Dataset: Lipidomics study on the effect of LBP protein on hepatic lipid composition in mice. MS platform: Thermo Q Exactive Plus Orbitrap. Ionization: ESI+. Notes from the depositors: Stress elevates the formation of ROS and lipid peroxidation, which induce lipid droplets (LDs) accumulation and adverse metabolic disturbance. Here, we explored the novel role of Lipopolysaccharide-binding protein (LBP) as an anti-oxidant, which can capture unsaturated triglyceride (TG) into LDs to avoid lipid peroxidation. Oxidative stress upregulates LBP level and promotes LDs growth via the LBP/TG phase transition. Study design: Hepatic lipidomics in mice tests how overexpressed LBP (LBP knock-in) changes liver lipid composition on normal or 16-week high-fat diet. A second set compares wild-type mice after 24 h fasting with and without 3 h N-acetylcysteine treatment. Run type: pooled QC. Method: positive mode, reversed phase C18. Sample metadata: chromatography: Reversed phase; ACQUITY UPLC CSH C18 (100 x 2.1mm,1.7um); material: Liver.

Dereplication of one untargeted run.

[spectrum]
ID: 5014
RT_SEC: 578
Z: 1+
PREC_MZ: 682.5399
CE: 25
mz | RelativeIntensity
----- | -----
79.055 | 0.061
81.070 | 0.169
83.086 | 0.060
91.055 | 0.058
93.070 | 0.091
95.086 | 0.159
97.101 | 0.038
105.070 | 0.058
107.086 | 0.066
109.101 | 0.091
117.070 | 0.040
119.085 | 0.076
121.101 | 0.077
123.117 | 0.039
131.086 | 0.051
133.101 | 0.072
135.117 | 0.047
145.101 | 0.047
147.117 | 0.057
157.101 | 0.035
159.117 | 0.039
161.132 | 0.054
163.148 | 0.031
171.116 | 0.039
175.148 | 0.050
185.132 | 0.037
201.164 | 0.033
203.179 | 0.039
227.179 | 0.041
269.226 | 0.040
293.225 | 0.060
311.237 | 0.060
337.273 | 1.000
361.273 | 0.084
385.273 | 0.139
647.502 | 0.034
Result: DG 40:8, C43H68O5, [M+NH4]+; diacylglycerol by its class-specific fragments.
Assigned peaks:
  79.055: C6H7+
  81.070: C6H9+
  83.086: C6H11+
  91.055: C7H7+
  93.070: C7H9+
  95.086: C7H11+
  105.070: C8H9+
  107.086: C8H11+
  109.101: C8H13+
  119.085: C9H11+
  121.101: C9H13+
  131.086: C10H11+
  133.101: C10H13+
  135.117: C10H15+
  145.101: C11H13+
  147.117: C11H15+
  161.132: C12H17+
  175.148: C13H19+
  227.179: C17H23+
  269.226: C20H29+
  311.237: C22H31O+
  361.273: C23H37O3+
  385.273: C25H37O3+

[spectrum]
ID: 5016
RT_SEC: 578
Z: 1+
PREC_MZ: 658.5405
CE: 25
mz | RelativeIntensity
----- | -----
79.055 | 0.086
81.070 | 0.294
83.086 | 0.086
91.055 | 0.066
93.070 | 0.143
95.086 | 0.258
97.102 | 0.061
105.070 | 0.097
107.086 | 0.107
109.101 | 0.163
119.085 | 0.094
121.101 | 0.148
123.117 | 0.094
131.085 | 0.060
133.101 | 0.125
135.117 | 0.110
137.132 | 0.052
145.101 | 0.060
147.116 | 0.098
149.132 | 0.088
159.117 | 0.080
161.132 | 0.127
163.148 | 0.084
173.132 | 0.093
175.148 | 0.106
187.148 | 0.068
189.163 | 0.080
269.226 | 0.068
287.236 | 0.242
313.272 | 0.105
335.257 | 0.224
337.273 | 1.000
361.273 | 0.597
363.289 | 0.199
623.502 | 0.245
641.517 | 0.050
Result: Fragments are those of a diacylglycerol. Mass fits DG 18:2_20:4, C41H68O5, as [M+NH4]+.
Assigned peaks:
  79.055: C6H7+
  81.070: C6H9+
  83.086: C6H11+
  91.055: C7H7+
  93.070: C7H9+
  95.086: C7H11+
  97.102: C7H13+
  105.070: C8H9+
  107.086: C8H11+
  109.101: C8H13+
  119.085: C9H11+
  121.101: C9H13+
  123.117: C9H15+
  131.085: C10H11+
  133.101: C10H13+
  135.117: C10H15+
  137.132: C10H17+
  145.101: C11H13+
  147.116: C11H15+
  149.132: C11H17+
  159.117: C12H15+
  161.132: C12H17+
  163.148: C12H19+
  173.132: C13H17+
  175.148: C13H19+
  187.148: C14H19+
  189.163: C14H21+
  269.226: C20H29+
  335.257: C21H35O3+
  363.289: C23H39O3+
  641.517: C41H69O5+

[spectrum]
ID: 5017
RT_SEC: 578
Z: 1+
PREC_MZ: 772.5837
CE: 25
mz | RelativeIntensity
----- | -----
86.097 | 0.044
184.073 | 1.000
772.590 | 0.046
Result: Composition C43H83NO8P+; not identified further. Class: Glycerophospholipids.
Assigned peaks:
  86.097: C5H12N+
  184.073: C5H15NO4P+
  772.590: C43H83NO8P+ (precursor)

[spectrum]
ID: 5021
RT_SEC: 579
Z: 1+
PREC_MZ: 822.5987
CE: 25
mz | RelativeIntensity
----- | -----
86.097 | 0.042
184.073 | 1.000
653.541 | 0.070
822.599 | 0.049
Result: Composition C47H85NO8P+; not identified further. Class: Glycerophospholipids.
Assigned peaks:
  86.097: C5H12N+
  184.073: C5H15NO4P+
  822.599: C47H85NO8P+ (precursor)

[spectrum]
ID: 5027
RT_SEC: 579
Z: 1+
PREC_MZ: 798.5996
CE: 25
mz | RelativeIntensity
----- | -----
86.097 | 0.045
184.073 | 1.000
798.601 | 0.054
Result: Composition C45H85NO8P+; not identified further.
Assigned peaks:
  86.097: C5H12N+
  184.073: C5H15NO4P+
  798.601: C45H85NO8P+ (precursor)

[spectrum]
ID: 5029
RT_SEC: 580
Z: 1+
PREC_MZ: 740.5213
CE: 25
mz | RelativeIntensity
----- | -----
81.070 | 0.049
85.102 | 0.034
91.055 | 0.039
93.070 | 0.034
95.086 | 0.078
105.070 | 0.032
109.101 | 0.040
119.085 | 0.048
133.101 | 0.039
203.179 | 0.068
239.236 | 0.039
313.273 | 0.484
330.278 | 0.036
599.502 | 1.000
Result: [M+H]+ of PE 36:4, C41H74NO8P (rule-based lipid annotation). Sum composition; the individual chains are not resolved.
Assigned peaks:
  81.070: C6H9+
  95.086: C7H11+
  109.101: C8H13+
  119.085: C9H11+
  203.179: C15H23+
  599.502: C39H67O4+

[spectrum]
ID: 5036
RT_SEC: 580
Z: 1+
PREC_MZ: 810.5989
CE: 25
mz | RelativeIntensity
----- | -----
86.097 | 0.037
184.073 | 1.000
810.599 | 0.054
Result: Likely formula C46H84NO8P ([M+H]+, ion C46H85NO8P+). Class: Glycerophospholipids.
Assigned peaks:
  184.073: C5H15NO4P+
  810.599: C46H85NO8P+ (precursor)

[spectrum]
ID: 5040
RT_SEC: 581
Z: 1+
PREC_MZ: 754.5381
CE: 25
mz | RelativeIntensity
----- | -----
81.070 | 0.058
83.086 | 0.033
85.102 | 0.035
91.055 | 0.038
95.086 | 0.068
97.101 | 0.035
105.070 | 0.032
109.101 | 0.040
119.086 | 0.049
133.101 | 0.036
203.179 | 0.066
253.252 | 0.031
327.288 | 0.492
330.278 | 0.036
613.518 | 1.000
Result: [M+H]+ of PE 37:4, C42H76NO8P (rule-based lipid annotation).
Assigned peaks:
  81.070: C6H9+
  95.086: C7H11+
  119.086: C9H11+
  203.179: C15H23+
  613.518: C40H69O4+

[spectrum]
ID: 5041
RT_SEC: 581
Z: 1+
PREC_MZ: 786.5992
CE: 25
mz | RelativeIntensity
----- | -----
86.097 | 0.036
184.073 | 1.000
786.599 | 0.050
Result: Composition C44H85NO8P+; not identified further. Class: Glycerophospholipids.
Assigned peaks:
  184.073: C5H15NO4P+
  786.599: C44H85NO8P+ (precursor)

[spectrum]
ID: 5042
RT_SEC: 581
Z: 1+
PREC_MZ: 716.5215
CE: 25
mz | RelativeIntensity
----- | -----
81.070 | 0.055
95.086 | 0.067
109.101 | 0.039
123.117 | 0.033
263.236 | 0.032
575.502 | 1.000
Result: Fragments are those of a phosphatidylethanolamine. Mass fits PE 34:2, C39H74NO8P, as [M+H]+.
Assigned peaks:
  81.070: C6H9+
  95.086: C7H11+
  575.502: C37H67O4+

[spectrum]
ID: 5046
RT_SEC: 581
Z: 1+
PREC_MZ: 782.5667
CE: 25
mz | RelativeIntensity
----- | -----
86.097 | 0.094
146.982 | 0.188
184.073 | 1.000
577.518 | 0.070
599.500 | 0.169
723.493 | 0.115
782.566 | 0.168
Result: Composition C42H82NNaO8P+; not identified further. Class: Glycerophospholipids.
Assigned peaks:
  86.097: C5H12N+
  146.982: C2H5NaO4P+
  599.500: C37H68NaO4+
  723.493: C39H73NaO8P+
  782.566: C42H82NNaO8P+ (precursor)

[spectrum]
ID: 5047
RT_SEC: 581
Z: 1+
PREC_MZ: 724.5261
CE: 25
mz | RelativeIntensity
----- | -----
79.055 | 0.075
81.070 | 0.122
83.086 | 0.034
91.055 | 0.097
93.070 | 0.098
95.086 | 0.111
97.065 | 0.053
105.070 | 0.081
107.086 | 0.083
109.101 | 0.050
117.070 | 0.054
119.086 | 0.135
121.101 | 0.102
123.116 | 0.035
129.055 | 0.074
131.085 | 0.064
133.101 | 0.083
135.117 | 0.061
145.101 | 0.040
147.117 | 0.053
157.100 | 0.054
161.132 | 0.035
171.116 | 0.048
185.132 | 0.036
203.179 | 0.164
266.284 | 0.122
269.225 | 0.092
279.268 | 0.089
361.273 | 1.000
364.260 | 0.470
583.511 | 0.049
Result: Composition C41H75NO7P+; not identified further. Class: Glycerophospholipids.
Assigned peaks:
  79.055: C6H7+
  81.070: C6H9+
  91.055: C7H7+
  93.070: C7H9+
  95.086: C7H11+
  97.065: C6H9O+
  105.070: C8H9+
  107.086: C8H11+
  109.101: C8H13+
  117.070: C9H9+
  119.086: C9H11+
  121.101: C9H13+
  129.055: C6H9O3+
  131.085: C10H11+
  133.101: C10H13+
  135.117: C10H15+
  145.101: C11H13+
  147.117: C11H15+
  171.116: C13H15+
  203.179: C15H23+
  266.284: C18H36N+
  279.268: C19H35O+
  361.273: C23H37O3+
  364.260: C18H39NO4P+
  583.511: C39H67O3+

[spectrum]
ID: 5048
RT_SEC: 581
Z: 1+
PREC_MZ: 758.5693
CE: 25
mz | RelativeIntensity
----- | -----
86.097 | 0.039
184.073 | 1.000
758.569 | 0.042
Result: [M+H]+ of PC 34:2, C42H80NO8P.
Assigned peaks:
  184.073: C5H15NO4P+
  758.569: C42H81NO8P+ (precursor)

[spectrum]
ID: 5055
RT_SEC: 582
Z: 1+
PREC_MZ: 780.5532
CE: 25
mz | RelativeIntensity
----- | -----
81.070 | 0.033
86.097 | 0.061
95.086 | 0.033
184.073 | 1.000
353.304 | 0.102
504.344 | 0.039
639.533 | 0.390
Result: Composition C44H79NO8P+; not identified further.
Assigned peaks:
  86.097: C5H12N+
  184.073: C5H15NO4P+

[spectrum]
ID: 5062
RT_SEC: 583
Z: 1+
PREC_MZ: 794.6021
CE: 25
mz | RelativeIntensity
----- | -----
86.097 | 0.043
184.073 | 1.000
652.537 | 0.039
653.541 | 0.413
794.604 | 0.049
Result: ether phosphatidylcholine; PC O-38:5; C46H84NO7P; [M+H]+.
Assigned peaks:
  86.097: C5H12N+
  184.073: C5H15NO4P+
  794.604: C46H85NO7P+ (precursor)

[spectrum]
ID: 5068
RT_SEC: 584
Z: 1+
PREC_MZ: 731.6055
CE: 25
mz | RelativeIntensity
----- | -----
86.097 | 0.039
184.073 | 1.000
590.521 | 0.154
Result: SM 36:1;O2, C41H83N2O6P, [M+H]+; sphingomyelin by its class-specific fragments.
Assigned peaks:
  184.073: C5H15NO4P+

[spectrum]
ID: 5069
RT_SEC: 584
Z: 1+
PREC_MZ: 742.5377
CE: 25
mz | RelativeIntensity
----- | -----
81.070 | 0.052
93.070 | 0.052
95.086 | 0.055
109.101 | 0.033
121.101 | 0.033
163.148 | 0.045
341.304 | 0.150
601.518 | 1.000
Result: [M+H]+ of PE 36:3, C41H76NO8P (rule-based lipid annotation).
Assigned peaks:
  81.070: C6H9+
  93.070: C7H9+
  95.086: C7H11+
  163.148: C12H19+
  601.518: C39H69O4+

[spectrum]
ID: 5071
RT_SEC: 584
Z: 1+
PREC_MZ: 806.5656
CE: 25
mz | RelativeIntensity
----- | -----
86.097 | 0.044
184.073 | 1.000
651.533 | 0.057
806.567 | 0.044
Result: Likely formula C46H80NO8P ([M+H]+, ion C46H81NO8P+). Class: Glycerophospholipids.
Assigned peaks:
  86.097: C5H12N+
  184.073: C5H15NO4P+
  806.567: C46H81NO8P+ (precursor)
